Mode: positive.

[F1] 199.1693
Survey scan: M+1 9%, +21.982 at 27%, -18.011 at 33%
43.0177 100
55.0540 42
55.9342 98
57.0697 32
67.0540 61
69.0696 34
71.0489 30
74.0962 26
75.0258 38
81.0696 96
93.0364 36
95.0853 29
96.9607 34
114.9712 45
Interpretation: C12H23O2+; most likely C12H22O2 as [M+H]+. No structure assigned. Confidence 0.96. Elutes at 12.6 min. Collision energy 35.
Fragment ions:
- 43.0177 = C2H3O+
- 55.0540 = C4H7+
- 57.0697 = C4H9+
- 67.0540 = C5H7+
- 69.0696 = C5H9+
- 71.0489 = C4H7O+
- 81.0696 = C6H9+
- 95.0853 = C7H11+

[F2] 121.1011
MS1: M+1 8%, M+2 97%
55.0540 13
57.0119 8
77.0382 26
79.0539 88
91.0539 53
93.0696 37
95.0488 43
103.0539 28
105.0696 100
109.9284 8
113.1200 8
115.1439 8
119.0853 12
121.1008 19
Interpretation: The ion is C9H13+. Class: Benzene and substituted derivatives. Confidence 1.00. Elutes at 12.6 min. Collision energy 35.
Fragment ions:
- 55.0540 = C4H7+
- 77.0382 = C6H5+
- 79.0539 = C6H7+
- 91.0539 = C7H7+
- 93.0696 = C7H9+
- 105.0696 = C8H9+
- 121.1008 = precursor

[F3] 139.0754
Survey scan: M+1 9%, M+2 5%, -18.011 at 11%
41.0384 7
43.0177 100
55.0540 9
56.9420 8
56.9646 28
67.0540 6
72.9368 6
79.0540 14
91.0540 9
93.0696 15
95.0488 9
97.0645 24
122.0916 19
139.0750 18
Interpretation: C8H11O2+; most likely C8H10O2 as [M+H]+. No structure assigned. Confidence 0.93. Elutes at 12.7 min. Collision energy 35.
Possible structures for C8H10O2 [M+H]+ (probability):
- 3-Acetyl-2,5-dimethylfuran, CC(=O)c1cc(C)oc1C (0.36)
- 2-Acetyl-3,5-dimethylfuran, CC(=O)c1oc(C)cc1C (0.04)
- 1-(4-methylfuran-2-yl)propan-2-one, CC(=O)Cc1cc(C)co1 (0.03)
- not listed (0.57)
Fragment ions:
- 41.0384 = C3H5+
- 43.0177 = C2H3O+
- 55.0540 = C4H7+
- 67.0540 = C5H7+
- 79.0540 = C6H7+
- 91.0540 = C7H7+
- 93.0696 = C7H9+
- 95.0488 = C6H7O+
- 97.0645 = C6H9O+
- 139.0750 = precursor

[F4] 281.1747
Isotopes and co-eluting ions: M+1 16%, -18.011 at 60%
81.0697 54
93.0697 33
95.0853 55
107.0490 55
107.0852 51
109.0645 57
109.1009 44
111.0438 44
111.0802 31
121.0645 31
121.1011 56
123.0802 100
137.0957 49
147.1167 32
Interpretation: The ion is C16H25O4+. Confidence 1.00. Elutes at 12.7 min. Collision energy 35.
Fragment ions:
- 81.0697 = C6H9+
- 93.0697 = C7H9+
- 95.0853 = C7H11+
- 107.0490 = C7H7O+
- 107.0852 = C8H11+
- 109.0645 = C7H9O+
- 109.1009 = C8H13+
- 111.0438 = C6H7O2+
- 111.0802 = C7H11O+
- 121.0645 = C8H9O+
- 121.1011 = C9H13+
- 123.0802 = C8H11O+
- 137.0957 = C9H13O+
- 147.1167 = C11H15+

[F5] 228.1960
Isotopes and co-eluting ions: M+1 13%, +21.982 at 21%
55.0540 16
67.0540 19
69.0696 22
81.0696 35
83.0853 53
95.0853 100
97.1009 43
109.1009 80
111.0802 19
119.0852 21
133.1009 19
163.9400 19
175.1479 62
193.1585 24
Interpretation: The ion is C13H26NO2+. Confidence 1.00. Elutes at 12.7 min. Collision energy 20.
Fragment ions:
- 55.0540 = C4H7+
- 67.0540 = C5H7+
- 69.0696 = C5H9+
- 81.0696 = C6H9+
- 83.0853 = C6H11+
- 95.0853 = C7H11+
- 97.1009 = C7H13+
- 109.1009 = C8H13+
- 111.0802 = C7H11O+
- 119.0852 = C9H11+
- 133.1009 = C10H13+
- 175.1479 = C13H19+
- 193.1585 = C13H21O+

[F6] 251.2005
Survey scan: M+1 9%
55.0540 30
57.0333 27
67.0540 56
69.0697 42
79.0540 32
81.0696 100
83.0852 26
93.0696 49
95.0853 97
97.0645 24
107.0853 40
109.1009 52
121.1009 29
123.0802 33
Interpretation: The ion is C16H27O2+. Confidence 1.00. Elutes at 12.8 min. Collision energy 35.
Fragment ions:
- 55.0540 = C4H7+
- 57.0333 = C3H5O+
- 67.0540 = C5H7+
- 69.0697 = C5H9+
- 79.0540 = C6H7+
- 81.0696 = C6H9+
- 83.0852 = C6H11+
- 93.0696 = C7H9+
- 95.0853 = C7H11+
- 97.0645 = C6H9O+
- 107.0853 = C8H11+
- 109.1009 = C8H13+
- 121.1009 = C9H13+
- 123.0802 = C8H11O+

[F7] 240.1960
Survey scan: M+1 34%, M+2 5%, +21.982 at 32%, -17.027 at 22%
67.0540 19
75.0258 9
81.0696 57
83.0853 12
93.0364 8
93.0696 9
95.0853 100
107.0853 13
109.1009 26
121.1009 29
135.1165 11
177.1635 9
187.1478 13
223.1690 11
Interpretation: The ion is C14H26NO2+. Confidence 0.99. Elutes at 12.9 min. Collision energy 20.
Fragment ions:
- 67.0540 = C5H7+
- 81.0696 = C6H9+
- 83.0853 = C6H11+
- 93.0696 = C7H9+
- 95.0853 = C7H11+
- 107.0853 = C8H11+
- 109.1009 = C8H13+
- 121.1009 = C9H13+
- 135.1165 = C10H15+
- 177.1635 = C13H21+
- 187.1478 = C14H19+
- 223.1690 = C14H23O2+

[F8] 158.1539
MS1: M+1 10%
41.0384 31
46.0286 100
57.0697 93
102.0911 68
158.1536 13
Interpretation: C9H20NO+; most likely C9H19NO as [M+H]+. No structure assigned. Confidence 0.99. Elutes at 12.9 min. Collision energy 35.
Fragment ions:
- 41.0384 = C3H5+
- 46.0286 = CH4NO+
- 57.0697 = C4H9+
- 102.0911 = C5H12NO+
- 158.1536 = precursor

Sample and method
Organism or sample type: Homo sapiens
Acquired on: Thermo Orbitrap Fusion Lumos Tribrid
This injection: material: CAR-T cells; health: leukemia, short-term responder to CD19 CAR T therapy; treatment: untreated control; method: reversed-phase positive mode; outcome: Short term responders
Dataset: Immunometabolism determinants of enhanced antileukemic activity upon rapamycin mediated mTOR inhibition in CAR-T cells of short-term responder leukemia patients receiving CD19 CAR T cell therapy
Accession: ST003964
